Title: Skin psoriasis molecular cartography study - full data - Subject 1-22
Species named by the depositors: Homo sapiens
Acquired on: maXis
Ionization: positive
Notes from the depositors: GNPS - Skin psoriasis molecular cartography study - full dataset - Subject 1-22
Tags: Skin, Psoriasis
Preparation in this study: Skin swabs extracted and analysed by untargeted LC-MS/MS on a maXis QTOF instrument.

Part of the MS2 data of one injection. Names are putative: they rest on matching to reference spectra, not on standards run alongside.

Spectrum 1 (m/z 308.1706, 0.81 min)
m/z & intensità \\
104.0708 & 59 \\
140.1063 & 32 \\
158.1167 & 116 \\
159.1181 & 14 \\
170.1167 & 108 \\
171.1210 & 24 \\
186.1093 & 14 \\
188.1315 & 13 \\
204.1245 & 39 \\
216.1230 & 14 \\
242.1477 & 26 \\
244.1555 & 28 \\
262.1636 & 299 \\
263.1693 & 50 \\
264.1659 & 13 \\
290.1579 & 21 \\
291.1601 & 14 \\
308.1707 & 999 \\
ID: Ion C13H26NO7+, likely [M+H]+ of C13H25NO7; structure open. Likely class: Carboxylic acids and derivatives.
Candidates for C13H25NO7 [M+H]+, with the chance of each: O=C(O)CCCCCCC(NCC(O)C(O)CO)C(=O)O (in silico) (0.22); something else (0.78)
Annotated peaks: 104.0708: C4H10NO2+; 140.1063: C8H14NO+; 158.1167: C8H16NO2+; 170.1167: C9H16NO2+; 216.1230: C10H18NO4+ loss of C3H8O3; 244.1555: C12H22NO4+ loss of CH2O2 + H2O; 262.1636: C12H24NO5+ loss of CH2O2; 290.1579: C13H24NO6+ loss of H2O; 308.1707: C13H26NO7+ (precursor)

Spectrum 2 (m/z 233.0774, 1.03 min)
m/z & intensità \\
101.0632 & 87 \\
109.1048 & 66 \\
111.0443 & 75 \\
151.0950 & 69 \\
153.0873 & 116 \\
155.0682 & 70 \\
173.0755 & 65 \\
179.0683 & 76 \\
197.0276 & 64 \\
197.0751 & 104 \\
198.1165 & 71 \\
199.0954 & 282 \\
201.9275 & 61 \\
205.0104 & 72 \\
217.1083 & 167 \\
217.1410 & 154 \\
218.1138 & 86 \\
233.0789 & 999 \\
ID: Unknown.

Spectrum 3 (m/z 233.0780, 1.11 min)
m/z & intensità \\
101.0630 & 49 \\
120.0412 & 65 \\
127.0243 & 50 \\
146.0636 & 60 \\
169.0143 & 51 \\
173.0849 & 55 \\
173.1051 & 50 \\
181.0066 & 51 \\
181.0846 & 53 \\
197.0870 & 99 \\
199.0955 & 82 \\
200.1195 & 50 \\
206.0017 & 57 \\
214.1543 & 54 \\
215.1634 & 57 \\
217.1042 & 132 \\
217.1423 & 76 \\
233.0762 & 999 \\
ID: No confident match or formula.

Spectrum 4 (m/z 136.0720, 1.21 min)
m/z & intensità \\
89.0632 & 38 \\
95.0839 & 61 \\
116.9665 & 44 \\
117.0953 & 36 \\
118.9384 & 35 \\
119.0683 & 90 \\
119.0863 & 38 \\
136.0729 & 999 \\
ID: No annotation.

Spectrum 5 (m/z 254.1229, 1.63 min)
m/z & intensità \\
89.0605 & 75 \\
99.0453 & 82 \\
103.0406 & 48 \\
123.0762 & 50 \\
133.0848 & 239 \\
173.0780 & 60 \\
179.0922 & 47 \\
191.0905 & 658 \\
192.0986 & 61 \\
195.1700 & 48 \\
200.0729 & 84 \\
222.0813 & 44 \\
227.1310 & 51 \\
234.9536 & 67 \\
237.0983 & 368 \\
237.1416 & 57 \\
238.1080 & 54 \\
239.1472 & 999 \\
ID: Not annotated.

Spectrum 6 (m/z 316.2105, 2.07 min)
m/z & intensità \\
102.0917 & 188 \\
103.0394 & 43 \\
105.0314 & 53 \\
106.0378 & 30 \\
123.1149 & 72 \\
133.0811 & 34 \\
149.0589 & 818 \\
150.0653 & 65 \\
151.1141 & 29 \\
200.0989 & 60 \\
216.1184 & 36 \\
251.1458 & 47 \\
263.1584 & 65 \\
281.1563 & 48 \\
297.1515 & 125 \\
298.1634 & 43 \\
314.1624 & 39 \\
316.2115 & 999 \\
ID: Unknown.

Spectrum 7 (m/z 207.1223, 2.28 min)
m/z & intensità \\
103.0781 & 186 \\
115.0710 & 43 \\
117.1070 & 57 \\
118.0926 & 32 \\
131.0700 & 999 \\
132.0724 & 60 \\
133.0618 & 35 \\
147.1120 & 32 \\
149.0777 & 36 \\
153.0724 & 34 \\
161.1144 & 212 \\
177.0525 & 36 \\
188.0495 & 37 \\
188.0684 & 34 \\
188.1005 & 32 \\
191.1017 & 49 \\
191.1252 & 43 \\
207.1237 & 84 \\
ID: Composition C9H19O5+; not identified further. This ion alone may not settle the call.
Annotated peaks: 131.0700: C6H11O3+ loss of C3H8O2; 207.1237: C9H19O5+ (precursor)

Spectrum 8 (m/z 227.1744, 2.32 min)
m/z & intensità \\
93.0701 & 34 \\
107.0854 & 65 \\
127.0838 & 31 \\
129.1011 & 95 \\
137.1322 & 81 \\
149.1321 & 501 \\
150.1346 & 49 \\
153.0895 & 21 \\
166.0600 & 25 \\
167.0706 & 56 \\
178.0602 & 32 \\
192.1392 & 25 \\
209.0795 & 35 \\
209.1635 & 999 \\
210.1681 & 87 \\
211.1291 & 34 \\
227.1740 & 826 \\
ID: Composition C12H23N2O2+; not identified further.
Annotated peaks: 107.0854: C8H11+; 129.1011: C6H13N2O+ loss of C6H10O; 137.1322: C10H17+ loss of C2H6N2O2; 149.1321: C11H17+ loss of CH6N2O2; 209.1635: C12H21N2O+ loss of H2O; 227.1740: C12H23N2O2+ (precursor)

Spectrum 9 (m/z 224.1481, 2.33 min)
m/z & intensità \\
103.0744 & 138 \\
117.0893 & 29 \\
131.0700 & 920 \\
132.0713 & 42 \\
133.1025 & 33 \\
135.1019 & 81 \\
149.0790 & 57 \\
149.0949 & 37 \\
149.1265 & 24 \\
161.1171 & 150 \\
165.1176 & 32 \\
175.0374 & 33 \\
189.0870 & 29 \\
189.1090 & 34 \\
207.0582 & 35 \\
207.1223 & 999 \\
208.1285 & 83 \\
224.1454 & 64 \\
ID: Ion C9H22NO5+, likely [M+NH4]+ of C9H18O5; structure open.
Annotated peaks: 103.0744: C5H11O2+; 131.0700: C6H11O3+ loss of C3H11NO2; 135.1019: C6H15O3+ loss of C3H7NO2; 161.1171: C8H17O3+ loss of CH5NO2; 207.1223: C9H19O5+ loss of NH3

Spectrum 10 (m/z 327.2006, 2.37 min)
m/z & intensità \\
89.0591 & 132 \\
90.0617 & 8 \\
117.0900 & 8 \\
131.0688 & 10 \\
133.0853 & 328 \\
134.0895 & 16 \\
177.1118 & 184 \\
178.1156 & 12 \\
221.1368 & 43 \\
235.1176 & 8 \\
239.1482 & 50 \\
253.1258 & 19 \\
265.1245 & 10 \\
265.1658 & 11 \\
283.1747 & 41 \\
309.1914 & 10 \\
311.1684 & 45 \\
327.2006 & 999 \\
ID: Composition C14H31O8+; not identified further.
Annotated peaks: 89.0591: C4H9O2+; 133.0853: C6H13O3+; 177.1118: C8H17O4+; 221.1368: C10H21O5+; 239.1482: C10H23O6+ loss of C4H8O2; 253.1258: C10H21O7+ loss of C4H10O; 283.1747: C12H27O7+ loss of C2H4O; 311.1684: C13H27O8+ loss of CH4; 327.2006: C14H31O8+ (precursor)

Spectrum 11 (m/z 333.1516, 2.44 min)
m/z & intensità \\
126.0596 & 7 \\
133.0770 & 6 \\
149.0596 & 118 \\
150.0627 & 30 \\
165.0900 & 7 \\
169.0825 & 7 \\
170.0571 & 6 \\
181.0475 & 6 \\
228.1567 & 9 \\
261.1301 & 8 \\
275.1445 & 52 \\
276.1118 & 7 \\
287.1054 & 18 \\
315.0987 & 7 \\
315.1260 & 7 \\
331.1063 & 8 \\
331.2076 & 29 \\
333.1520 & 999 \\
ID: No annotation.

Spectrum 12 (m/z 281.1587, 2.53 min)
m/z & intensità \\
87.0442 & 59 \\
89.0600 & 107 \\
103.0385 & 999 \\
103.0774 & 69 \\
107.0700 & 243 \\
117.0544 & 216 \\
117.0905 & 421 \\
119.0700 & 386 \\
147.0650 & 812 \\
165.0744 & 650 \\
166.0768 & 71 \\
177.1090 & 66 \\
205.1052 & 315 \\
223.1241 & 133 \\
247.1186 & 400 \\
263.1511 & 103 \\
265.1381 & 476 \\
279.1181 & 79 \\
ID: Composition C12H25O7+; not identified further. Likely class: Carboxylic acids and derivatives.
Annotated peaks: 87.0442: C4H7O2+; 89.0600: C4H9O2+; 103.0385: C4H7O3+; 107.0700: C4H11O3+; 117.0544: C5H9O3+; 117.0905: C6H13O2+; 119.0700: C5H11O3+; 147.0650: C6H11O4+; 165.0744: C6H13O5+; 205.1052: C9H17O5+ loss of C3H8O2; 247.1186: C11H19O6+ loss of CH6O

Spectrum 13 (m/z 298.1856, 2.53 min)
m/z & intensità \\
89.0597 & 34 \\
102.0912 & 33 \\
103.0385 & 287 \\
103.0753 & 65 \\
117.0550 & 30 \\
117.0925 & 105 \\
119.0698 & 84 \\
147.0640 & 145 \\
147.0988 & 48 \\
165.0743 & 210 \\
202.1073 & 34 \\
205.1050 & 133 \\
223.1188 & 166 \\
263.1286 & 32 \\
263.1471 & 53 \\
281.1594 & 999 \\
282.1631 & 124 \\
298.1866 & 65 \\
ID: Ion C12H28NO7+, likely [M+NH4]+ of C12H24O7; structure open. Likely class: Carboxylic acids and derivatives.
Annotated peaks: 103.0385: C4H7O3+; 103.0753: C5H11O2+; 119.0698: C5H11O3+; 147.0640: C6H11O4+; 165.0743: C6H13O5+; 223.1188: C9H19O6+ loss of C3H9NO; 263.1471: C12H23O6+ loss of H2O + NH3; 281.1594: C12H25O7+ loss of NH3; 298.1866: C12H28NO7+ (precursor)

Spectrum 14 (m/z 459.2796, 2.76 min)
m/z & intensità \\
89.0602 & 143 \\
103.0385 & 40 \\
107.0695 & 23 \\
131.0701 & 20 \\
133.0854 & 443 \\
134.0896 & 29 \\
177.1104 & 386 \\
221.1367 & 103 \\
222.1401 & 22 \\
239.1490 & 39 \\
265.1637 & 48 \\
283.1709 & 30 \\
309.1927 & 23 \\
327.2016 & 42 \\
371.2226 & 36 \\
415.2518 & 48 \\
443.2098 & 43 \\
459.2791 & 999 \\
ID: [M+H]+, C20H42O11, C(COCCOCCOCCO)OCCOCCOCCOCCOCCOCCO, decaethylene glycol [level 2].
Annotated peaks: 89.0602: C4H9O2+ (*CCOCCO); 107.0695: C4H11O3+ (*OCCOCCO); 131.0701: C6H11O3+; 133.0854: C6H13O3+ (*CCOCCOCCO); 177.1104: C8H17O4+ (*CCOCCOCCOCCO); 221.1367: C10H21O5+ (*CCOCCOCCOCCOCCO); 239.1490: C10H23O6+ (*OCCOCCOCCOCCOCCO); 265.1637: C12H25O6+ (*CCOCCOCCOCCOCCOCCO); 327.2016: C14H31O8+ (*OCCOCCOCCOCCOCCOCCOCCO); 415.2518: C18H39O10+ loss of C2H4O; 459.2791: C20H43O11+ (precursor)

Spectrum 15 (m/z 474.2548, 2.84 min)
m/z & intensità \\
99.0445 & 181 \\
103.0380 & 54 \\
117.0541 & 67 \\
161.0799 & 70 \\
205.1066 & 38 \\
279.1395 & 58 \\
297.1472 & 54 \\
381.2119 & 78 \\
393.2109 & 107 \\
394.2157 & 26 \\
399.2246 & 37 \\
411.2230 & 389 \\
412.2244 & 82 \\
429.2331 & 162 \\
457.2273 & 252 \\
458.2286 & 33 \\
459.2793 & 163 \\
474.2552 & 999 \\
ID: Ion C19H40NO12+, likely [M+NH4]+ of C19H36O12; structure open. Likely class: Carboxylic acids and derivatives.
Annotated peaks: 99.0445: C5H7O2+; 103.0380: C4H7O3+; 117.0541: C5H9O3+; 161.0799: C7H13O4+; 205.1066: C9H17O5+; 381.2119: C17H33O9+ loss of C2H7NO3; 393.2109: C18H33O9+ loss of CH7NO3; 399.2246: C17H35O10+ loss of C2H5NO2; 411.2230: C18H35O10+ loss of CH5NO2; 429.2331: C18H37O11+ loss of CH3NO; 457.2273: C19H37O12+ loss of NH3; 474.2552: C19H40NO12+ (precursor)

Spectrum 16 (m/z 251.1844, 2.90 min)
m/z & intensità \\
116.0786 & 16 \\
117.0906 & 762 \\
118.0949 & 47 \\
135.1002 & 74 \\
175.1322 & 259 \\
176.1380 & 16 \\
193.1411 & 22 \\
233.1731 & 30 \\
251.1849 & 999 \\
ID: Ion C12H27O5+, likely [M+H]+ of C12H26O5; structure open.
Candidates for C12H26O5 [M+H]+, with the chance of each: CC(O)COCC(C)OC(C)COCC(C)O (0.29); Tetrapropylene glycol, CC(O)COC(C)COC(C)COC(C)CO (0.18); CC(O)COC(C)COCC(C)OCC(C)O (0.17); 1-[2-[2-(2-hydroxypropoxy)propoxy]propoxy]propan-2-ol, CC(O)COCC(C)OCC(C)OCC(C)O (0.09); 3-[3-[3-(3-hydroxypropoxy)propoxy]propoxy]propan-1-ol, OCCCOCCCOCCCOCCCO (0.09); something else (0.18)
Annotated peaks: 117.0906: C6H13O2+; 135.1002: C6H15O3+; 175.1322: C9H19O3+ loss of C3H8O2; 251.1849: C12H27O5+ (precursor)

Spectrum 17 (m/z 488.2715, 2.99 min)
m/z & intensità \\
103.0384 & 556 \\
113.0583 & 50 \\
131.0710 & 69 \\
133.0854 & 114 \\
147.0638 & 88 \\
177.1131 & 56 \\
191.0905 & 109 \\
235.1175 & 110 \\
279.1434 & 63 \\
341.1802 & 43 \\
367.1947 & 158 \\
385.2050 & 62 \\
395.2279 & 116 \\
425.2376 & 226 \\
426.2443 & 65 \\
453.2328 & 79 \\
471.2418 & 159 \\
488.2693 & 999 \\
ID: Ion C20H42NO12+, likely [M+NH4]+ of C20H38O12; structure open.
Annotated peaks: 103.0384: C4H7O3+; 113.0583: C6H9O2+; 131.0710: C6H11O3+; 133.0854: C6H13O3+; 147.0638: C6H11O4+; 177.1131: C8H17O4+; 191.0905: C8H15O5+; 235.1175: C10H19O6+; 279.1434: C12H23O7+; 341.1802: C14H29O9+; 367.1947: C16H31O9+; 385.2050: C16H33O10+; 395.2279: C18H35O9+ loss of C2H7NO3; 425.2376: C19H37O10+ loss of CH5NO2; 453.2328: C20H37O11+ loss of H2O + NH3; 471.2418: C20H39O12+ loss of NH3; 488.2693: C20H42NO12+ (precursor)

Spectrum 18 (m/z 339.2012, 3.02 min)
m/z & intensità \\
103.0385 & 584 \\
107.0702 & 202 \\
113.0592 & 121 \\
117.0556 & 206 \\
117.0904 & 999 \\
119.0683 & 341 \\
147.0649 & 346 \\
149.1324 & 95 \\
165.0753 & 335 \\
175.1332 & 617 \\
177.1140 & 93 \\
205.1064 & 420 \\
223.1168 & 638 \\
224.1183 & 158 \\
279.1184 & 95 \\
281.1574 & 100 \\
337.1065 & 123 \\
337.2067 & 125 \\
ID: Ion C15H31O8+, likely [M+H]+ of C15H30O8; structure open.
Annotated peaks: 103.0385: C4H7O3+; 107.0702: C4H11O3+; 113.0592: C6H9O2+; 117.0556: C5H9O3+; 117.0904: C6H13O2+; 147.0649: C6H11O4+; 149.1324: C11H17+; 165.0753: C6H13O5+; 175.1332: C9H19O3+; 205.1064: C9H17O5+; 223.1168: C9H19O6+; 281.1574: C12H25O7+ loss of C3H6O

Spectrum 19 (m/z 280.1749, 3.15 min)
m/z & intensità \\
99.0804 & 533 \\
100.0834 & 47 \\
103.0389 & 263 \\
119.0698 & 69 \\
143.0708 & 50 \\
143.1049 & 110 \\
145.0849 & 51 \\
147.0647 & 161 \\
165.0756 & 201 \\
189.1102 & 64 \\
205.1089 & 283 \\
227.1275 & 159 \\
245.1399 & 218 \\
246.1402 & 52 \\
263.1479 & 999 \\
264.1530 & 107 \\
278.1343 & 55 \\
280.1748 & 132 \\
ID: Ion C12H26NO6+, likely [M+NH4]+ of C12H22O6; structure open.
Annotated peaks: 99.0804: C6H11O+; 103.0389: C4H7O3+; 119.0698: C5H11O3+; 143.0708: C7H11O3+; 145.0849: C7H13O3+; 147.0647: C6H11O4+; 165.0756: C6H13O5+; 227.1275: C12H19O4+ loss of 2 H2O + NH3; 263.1479: C12H23O6+ loss of NH3; 280.1748: C12H26NO6+ (precursor)

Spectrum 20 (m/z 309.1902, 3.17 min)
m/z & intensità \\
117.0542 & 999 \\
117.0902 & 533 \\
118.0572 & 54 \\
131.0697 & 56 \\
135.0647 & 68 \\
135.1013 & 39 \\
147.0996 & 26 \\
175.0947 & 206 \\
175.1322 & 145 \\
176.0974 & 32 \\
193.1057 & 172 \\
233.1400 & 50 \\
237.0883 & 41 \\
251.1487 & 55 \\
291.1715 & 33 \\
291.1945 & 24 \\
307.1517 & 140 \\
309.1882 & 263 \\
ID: Ion C14H29O7+, likely [M+H]+ of C14H28O7; structure open.
Annotated peaks: 117.0542: C5H9O3+; 117.0902: C6H13O2+; 131.0697: C6H11O3+; 135.0647: C5H11O4+; 175.1322: C9H19O3+; 193.1057: C8H17O5+; 251.1487: C11H23O6+ loss of C3H6O; 309.1882: C14H29O7+ (precursor)
